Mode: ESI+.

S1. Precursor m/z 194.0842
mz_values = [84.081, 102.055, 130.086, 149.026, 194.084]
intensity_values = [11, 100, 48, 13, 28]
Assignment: Ion C7H16NO3S+, likely [M+H]+ of C7H15NO3S; structure open. Class: Carboxylic acids and derivatives. Eluted at 1.9 min.
Candidates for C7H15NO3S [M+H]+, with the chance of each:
  CCNC(CCS(C)=O)C(=O)O (in silico), p=19%
  not listed, p=81%

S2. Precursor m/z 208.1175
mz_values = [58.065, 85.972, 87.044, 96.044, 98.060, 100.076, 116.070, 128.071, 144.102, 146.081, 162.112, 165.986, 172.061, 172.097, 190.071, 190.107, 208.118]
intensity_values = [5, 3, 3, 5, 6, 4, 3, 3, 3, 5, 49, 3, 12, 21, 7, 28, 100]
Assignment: Ion C8H18NO5+, likely [M+H]+ of C8H17NO5; structure open. Class: Carboxylic acids and derivatives. Eluted at 1.8 min.
Candidates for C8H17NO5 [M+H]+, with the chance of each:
  CC(C)(NCC(O)C(O)CO)C(=O)O, p=8%
  CCC(NCC(O)C(O)CO)C(=O)O (in silico), p=3%
  not listed, p=89%

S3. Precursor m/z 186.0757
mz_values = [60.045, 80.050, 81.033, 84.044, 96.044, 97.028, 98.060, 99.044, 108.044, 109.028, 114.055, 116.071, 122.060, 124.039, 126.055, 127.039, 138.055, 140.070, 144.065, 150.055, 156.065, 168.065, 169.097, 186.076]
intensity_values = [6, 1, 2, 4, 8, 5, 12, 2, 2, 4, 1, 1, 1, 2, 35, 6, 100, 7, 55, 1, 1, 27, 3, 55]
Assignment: The ion is C8H12NO4+. Class: Organooxygen compounds. Eluted at 1.8 min.

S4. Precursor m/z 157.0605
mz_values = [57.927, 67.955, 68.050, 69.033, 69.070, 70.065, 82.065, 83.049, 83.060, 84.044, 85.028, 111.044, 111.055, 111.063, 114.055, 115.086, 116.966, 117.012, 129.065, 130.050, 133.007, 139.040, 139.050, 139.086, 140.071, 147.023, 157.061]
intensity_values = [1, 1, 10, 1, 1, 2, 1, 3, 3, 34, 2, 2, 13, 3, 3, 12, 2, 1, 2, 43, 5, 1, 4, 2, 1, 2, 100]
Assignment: The ion is C6H9N2O3+. Eluted at 1.8 min.
Candidates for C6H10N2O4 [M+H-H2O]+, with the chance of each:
  2-amino-5-formamido-5-oxopentanoic acid, NC(CCC(=O)NC=O)C(=O)O, p=16%
  not listed, p=84%

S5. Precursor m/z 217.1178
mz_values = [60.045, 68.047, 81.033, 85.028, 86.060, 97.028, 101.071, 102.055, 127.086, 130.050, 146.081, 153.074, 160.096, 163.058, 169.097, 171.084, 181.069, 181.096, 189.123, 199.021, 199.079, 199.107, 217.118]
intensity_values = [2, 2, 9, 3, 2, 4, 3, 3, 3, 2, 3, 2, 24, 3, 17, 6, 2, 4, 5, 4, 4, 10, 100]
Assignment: The ion is C9H17N2O4+. Eluted at 1.8 min.
Candidates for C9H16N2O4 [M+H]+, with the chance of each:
  allosamizoline, CN(C)C1=NC2C(O)C(O)C(CO)C2O1, p=10%
  not listed, p=90%

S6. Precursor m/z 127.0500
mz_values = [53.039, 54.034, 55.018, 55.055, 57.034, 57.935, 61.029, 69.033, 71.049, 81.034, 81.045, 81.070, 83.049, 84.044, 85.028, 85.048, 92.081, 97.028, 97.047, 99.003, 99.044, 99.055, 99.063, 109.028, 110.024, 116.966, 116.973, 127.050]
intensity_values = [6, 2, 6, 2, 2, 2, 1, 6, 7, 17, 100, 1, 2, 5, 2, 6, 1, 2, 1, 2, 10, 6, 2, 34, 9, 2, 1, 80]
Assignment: Ion C5H7N2O2+, likely [M+H]+ of C5H6N2O2; structure open. Eluted at 1.9 min.
Candidates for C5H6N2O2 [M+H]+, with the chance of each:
  4-imidazoleacetic acid, O=C(O)Cc1cnc[nH]1, p=36%
  4,5-dihydropyrimidine-4-carboxylic acid, O=C(O)C1CC=NC=N1, p=7%
  not listed, p=57%

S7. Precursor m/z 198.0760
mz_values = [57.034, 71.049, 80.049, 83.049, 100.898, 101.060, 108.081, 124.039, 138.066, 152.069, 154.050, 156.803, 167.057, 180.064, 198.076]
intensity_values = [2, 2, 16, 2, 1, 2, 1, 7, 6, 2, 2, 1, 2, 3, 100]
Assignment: The ion is C9H12NO4+. May be an in-source fragment. Eluted at 1.8 min.

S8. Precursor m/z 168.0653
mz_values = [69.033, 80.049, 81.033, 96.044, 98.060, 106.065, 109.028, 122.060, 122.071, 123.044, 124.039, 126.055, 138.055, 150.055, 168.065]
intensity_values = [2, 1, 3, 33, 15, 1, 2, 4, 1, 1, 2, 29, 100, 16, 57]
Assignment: The ion is C8H10NO3+. Eluted at 1.9 min.

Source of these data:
Organism or sample type: Homo sapiens
Sample metadata: extract: lyophilized; material: stool; treatment: vegan diet; method: LC-MS/MS positive, data-dependent MS2 setting IE2
Study: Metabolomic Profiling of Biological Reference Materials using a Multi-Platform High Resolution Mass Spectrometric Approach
Keywords: Metabolomics, Biofluid
MassIVE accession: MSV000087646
